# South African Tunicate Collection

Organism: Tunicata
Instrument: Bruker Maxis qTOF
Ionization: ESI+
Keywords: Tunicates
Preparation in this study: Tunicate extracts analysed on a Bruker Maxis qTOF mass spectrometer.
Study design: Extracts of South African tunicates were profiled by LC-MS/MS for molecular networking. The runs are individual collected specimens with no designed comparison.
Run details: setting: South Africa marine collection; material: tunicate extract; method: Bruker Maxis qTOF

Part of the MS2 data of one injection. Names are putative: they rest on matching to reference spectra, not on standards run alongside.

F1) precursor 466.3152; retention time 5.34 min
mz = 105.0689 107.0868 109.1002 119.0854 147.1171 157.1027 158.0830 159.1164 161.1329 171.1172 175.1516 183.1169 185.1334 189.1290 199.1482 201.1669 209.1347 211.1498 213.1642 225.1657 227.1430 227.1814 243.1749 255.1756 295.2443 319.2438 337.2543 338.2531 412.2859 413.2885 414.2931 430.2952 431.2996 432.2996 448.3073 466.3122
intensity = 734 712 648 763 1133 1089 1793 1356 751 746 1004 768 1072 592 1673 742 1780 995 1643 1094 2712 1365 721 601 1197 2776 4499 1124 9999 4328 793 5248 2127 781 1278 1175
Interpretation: [M+H]+, C26H43NO6, C12(C)CCC(O)CC1CC(O)C1C2CC(O)C2(C)C(C(C)CCC(=O)NCC(=O)O)CCC12, glycocholic acid [level 2]. (Lipids and lipid-like molecules / Steroids and steroid derivatives).
Peak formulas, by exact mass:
  157.1027 C12H13+
  159.1164 C12H15+
  171.1172 C13H15+
  183.1169 C14H15+
  185.1334 C14H17+
  189.1290 C13H17O+
  199.1482 C15H19+
  211.1498 C16H19+
  213.1642 C16H21+
  225.1657 C17H21+
  227.1430 C16H19O+
  227.1814 C17H23+
  243.1749 C17H23O+
  255.1756 C18H23O+
  319.2438 C24H31+
  337.2543 C24H33O+
  338.2531 C16H36NO6+
  412.2859 C26H38NO3+
  430.2952 C26H40NO4+
  448.3073 C26H42NO5+
  466.3122 C26H44NO6+ (precursor)

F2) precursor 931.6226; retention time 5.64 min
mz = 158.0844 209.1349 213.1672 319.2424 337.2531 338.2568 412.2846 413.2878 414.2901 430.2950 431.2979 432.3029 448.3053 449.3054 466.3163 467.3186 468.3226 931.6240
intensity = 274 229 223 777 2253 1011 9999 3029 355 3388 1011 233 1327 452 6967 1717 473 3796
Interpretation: The ion is C52H87N2O12+. Likely class: Steroids and steroid derivatives. Confidence 1.00.
Peak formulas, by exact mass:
  319.2424 C24H31+
  337.2531 C24H33O+
  412.2846 C26H38NO3+
  430.2950 C26H40NO4+
  448.3053 C26H42NO5+
  466.3163 C26H44NO6+
  931.6240 C52H87N2O12+ (precursor)

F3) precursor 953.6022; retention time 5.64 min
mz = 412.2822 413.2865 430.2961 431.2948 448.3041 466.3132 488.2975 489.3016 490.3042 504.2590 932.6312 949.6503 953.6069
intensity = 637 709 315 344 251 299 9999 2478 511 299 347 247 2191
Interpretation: The ion is C52H86N2NaO12+. Likely class: Steroids and steroid derivatives. Confidence 1.00.

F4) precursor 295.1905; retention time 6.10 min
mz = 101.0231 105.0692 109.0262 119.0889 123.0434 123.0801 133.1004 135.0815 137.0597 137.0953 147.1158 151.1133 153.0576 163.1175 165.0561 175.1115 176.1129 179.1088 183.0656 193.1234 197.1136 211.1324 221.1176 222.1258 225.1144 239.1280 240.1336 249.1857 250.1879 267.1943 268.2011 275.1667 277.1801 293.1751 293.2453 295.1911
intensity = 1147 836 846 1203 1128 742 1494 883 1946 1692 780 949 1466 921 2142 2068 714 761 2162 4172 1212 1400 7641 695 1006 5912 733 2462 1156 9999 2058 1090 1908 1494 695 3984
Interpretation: The ion is C17H27O4+. Confidence 0.99.
Peak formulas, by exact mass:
  101.0231 C4H5O3+
  105.0692 C8H9+
  123.0434 C7H7O2+
  123.0801 C8H11O+
  133.1004 C10H13+
  135.0815 C9H11O+
  137.0597 C8H9O2+
  137.0953 C9H13O+
  147.1158 C11H15+
  151.1133 C10H15O+
  165.0561 C9H9O3+
  175.1115 C12H15O+
  183.0656 C9H11O4+
  193.1234 C12H17O2+
  211.1324 C12H19O3+
  221.1176 C13H17O3+
  225.1144 C12H17O4+
  239.1280 C13H19O4+
  249.1857 C16H25O2+
  267.1943 C16H27O3+
  277.1801 C17H25O3+
  295.1911 C17H27O4+ (precursor)

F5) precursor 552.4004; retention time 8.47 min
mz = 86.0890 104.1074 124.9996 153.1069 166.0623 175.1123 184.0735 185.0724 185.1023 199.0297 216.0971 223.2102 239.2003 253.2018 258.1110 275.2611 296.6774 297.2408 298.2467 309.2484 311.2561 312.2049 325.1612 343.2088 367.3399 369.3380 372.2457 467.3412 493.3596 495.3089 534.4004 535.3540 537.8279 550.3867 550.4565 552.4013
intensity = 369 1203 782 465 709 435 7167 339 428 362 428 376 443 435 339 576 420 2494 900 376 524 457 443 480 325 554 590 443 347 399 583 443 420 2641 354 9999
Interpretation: LPC 20:0, C28H58NO7P, [M+H]+; lysophosphatidylcholine by its class-specific fragments.
Peak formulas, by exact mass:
  104.1074 C5H14NO+
  124.9996 C2H6O4P+
  166.0623 C5H13NO3P+
  175.1123 C12H15O+
  184.0735 C5H15NO4P+
  239.2003 C15H27O2+
  297.2408 C18H33O3+
  311.2561 C19H35O3+
  369.3380 C23H45O3+
  552.4013 C28H59NO7P+ (precursor)

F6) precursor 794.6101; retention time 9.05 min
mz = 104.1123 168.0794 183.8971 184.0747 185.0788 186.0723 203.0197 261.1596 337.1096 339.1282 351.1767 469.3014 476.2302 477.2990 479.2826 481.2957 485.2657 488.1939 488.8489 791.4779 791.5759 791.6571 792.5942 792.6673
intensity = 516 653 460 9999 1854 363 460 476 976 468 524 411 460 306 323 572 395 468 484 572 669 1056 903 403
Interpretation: Lipid: PC O-38:5 (C46H84NO7P, [M+H]+).
Peak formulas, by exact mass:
  168.0794 C5H15NO3P+

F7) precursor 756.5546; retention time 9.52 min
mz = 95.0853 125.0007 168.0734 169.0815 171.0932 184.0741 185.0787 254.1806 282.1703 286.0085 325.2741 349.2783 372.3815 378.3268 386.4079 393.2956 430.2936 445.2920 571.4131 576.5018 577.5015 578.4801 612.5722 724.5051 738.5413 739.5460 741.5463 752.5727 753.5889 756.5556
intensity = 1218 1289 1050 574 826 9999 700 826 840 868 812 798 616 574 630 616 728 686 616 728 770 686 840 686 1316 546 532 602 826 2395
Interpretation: Level 3: PC 34:3 | C42H78NO8P | [M+H]+.
Peak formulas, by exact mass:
  95.0853 C7H11+
  125.0007 C2H6O4P+
  184.0741 C5H15NO4P+
  282.1703 C15H24NO4+
  325.2741 C20H37O3+
  372.3815 C23H50NO2+
  430.2936 C19H45NO7P+
  445.2920 C20H46O8P+
  571.4131 C32H60O6P+
  576.5018 C36H66NO4+
  578.4801 C35H64NO5+
  612.5722 C41H74NO2+
  738.5413 C42H77NO7P+
  756.5556 C42H79NO8P+ (precursor)

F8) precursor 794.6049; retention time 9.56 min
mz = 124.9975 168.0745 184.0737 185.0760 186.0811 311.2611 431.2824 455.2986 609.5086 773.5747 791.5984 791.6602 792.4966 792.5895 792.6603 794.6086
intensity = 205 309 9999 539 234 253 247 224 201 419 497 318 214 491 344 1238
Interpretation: Lipid: PC O-38:5 (C46H84NO7P, [M+H]+).
Peak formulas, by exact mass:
  184.0737 C5H15NO4P+
  794.6086 C46H85NO7P+ (precursor)

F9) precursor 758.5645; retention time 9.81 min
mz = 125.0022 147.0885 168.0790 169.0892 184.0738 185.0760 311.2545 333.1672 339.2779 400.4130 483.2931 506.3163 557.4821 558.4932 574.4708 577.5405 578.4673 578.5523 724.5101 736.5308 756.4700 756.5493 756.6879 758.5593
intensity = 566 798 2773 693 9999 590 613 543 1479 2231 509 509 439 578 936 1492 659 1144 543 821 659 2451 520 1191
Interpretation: [M+H]+ of PC 34:2, C42H80NO8P (rule-based lipid annotation).
Peak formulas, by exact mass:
  168.0790 C5H15NO3P+
  184.0738 C5H15NO4P+
  400.4130 C25H54NO2+
  578.5523 C37H72NO3+

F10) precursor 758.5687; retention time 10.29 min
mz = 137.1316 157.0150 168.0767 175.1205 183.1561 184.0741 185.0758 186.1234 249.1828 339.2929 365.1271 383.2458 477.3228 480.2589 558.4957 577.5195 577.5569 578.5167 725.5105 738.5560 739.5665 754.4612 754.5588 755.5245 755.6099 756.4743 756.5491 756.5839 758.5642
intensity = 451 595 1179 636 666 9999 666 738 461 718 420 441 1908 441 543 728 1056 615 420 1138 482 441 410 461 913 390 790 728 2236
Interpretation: Fragments are those of a phosphatidylcholine. Mass fits PC 34:2, C42H80NO8P, as [M+H]+.
Peak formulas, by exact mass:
  137.1316 C10H17+
  184.0741 C5H15NO4P+
  577.5195 C37H69O4+
  577.5569 C38H73O3+
  578.5167 C36H68NO4+
  758.5642 C42H81NO8P+ (precursor)

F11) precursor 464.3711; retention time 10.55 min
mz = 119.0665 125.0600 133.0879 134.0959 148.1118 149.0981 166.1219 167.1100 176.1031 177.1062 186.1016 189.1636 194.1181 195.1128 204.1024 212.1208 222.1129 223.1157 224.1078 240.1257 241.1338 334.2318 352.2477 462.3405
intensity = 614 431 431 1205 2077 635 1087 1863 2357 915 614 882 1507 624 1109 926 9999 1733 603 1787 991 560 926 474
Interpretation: The ion is C28H50NO4+. Likely class: Fatty Acyls. Confidence 0.93.
Peak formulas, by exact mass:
  125.0600 C7H9O2+
  134.0959 C9H12N+
  148.1118 C10H14N+
  166.1219 C10H16NO+
  189.1636 C14H21+
  194.1181 C11H16NO2+
  204.1024 C12H14NO2+
  222.1129 C12H16NO3+
  352.2477 C20H34NO4+

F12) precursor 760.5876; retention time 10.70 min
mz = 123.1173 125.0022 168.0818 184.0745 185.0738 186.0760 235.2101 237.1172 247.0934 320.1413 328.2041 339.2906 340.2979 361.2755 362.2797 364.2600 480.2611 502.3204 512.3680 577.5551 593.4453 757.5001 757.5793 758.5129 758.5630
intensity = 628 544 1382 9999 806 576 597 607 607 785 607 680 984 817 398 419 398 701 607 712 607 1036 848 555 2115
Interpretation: Fragments are those of a phosphatidylcholine. Mass fits PC 34:1, C42H82NO8P, as [M+H]+.
Peak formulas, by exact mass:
  123.1173 C9H15+
  168.0818 C12H10N+
  184.0745 C5H15NO4P+
  186.0760 C8H12NO4+
  247.0934 C7H20O7P+
  320.1413 C17H23NO3P+
  339.2906 C21H39O3+
  361.2755 C23H37O3+
  364.2600 C18H39NO4P+
  512.3680 C25H55NO7P+
  577.5551 C38H73O3+

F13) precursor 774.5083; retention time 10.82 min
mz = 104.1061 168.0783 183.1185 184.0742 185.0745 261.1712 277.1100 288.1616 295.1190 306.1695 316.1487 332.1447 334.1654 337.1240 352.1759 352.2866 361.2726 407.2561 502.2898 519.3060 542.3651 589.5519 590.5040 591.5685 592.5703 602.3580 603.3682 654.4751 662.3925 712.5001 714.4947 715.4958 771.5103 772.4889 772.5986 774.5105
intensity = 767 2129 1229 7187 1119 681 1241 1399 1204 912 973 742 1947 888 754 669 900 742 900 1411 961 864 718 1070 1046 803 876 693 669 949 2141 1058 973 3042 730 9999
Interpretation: [M+H]+ of PC 36:8, C44H72NO8P (rule-based lipid annotation).
Peak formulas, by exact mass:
  104.1061 C5H14NO+
  168.0783 C5H15NO3P+
  183.1185 C14H15+
  184.0742 C5H15NO4P+
  261.1712 C13H25O5+
  288.1616 C17H22NO3+
  306.1695 C17H24NO4+
  332.1447 C25H18N+
  337.1240 C24H17O2+
  352.2866 C21H38NO3+
  361.2726 C23H37O3+
  502.2898 C25H45NO7P+
  519.3060 C26H48O8P+
  542.3651 C29H53NO6P+
  602.3580 C34H53NO6P+
  774.5105 C44H73NO8P+ (precursor)

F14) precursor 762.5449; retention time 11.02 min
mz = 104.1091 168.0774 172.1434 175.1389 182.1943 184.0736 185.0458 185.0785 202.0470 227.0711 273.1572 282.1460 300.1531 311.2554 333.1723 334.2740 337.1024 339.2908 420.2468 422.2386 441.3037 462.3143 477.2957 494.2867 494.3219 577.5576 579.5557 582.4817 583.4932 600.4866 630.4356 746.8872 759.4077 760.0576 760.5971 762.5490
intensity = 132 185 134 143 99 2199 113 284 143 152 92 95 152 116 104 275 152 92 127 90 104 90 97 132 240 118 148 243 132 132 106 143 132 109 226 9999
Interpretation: [M+H]+ of PC O-36:7, C44H76NO7P (rule-based lipid annotation).
Peak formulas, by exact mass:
  168.0774 C5H15NO3P+
  184.0736 C5H15NO4P+
  202.0470 C4H13NO6P+
  227.0711 C14H11O3+
  282.1460 C11H25NO5P+
  334.2740 C21H36NO2+
  339.2908 C21H39O3+
  441.3037 C28H41O4+
  462.3143 C27H45NO3P+
  477.2957 C24H46O7P+
  494.3219 C24H49NO7P+
  577.5576 C38H73O3+
  579.5557 C41H71O+
  762.5490 C44H77NO7P+ (precursor)

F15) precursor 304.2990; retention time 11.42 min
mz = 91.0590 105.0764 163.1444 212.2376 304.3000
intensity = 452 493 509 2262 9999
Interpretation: The ion is C21H38N+. Likely class: Benzene and substituted derivatives. Confidence 1.00.
Peak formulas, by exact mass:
  212.2376 C14H30N+
  304.3000 C21H38N+ (precursor)

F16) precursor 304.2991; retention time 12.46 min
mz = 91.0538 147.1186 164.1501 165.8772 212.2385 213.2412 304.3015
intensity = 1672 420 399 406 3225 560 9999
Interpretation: [M]+ of C21H38N: Benzododecinium, CCCCCCCCCCCC[N+](C)(C)Cc1ccccc1, or an isomer much like it. Likely class: Benzene and substituted derivatives. Confidence 0.95.
Peak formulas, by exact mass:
  91.0538 C7H7+
  212.2385 C14H30N+
  304.3015 C21H38N+ (precursor)
Ranked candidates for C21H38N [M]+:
  Benzododecinium, CCCCCCCCCCCC[N+](C)(C)Cc1ccccc1 (0.95)
  not listed (0.05)

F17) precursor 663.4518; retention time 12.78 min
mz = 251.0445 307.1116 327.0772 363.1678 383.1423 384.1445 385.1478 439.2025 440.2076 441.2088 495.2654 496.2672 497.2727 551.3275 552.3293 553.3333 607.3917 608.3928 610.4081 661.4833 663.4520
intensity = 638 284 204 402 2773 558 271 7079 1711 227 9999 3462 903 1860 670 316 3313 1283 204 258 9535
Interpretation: Level 2: Tris(2,4-di-tert-butylphenyl)phosphate | C42H63O4P | [M+H]+ | CC(C)(C)c1ccc(OP(=O)(Oc2ccc(C(C)(C)C)cc2C(C)(C)C)Oc2ccc(C(C)(C)C)cc2C(C)(C)C)c(C(C)(C)C)c1. Compound class: Organic acids and derivatives / Organic phosphoric acids and derivatives.
Peak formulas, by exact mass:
  327.0772 C18H16O4P+
  383.1423 C22H24O4P+
  439.2025 C26H32O4P+
  495.2654 C30H40O4P+
  551.3275 C34H48O4P+
  607.3917 C38H56O4P+
  663.4520 C42H64O4P+ (precursor)

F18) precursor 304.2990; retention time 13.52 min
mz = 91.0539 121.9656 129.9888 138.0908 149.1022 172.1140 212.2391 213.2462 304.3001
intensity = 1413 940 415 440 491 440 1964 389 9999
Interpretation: The ion is C21H38N+. Likely class: Benzene and substituted derivatives. Confidence 1.00.
Peak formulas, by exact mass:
  91.0539 C7H7+
  212.2391 C14H30N+
  304.3001 C21H38N+ (precursor)
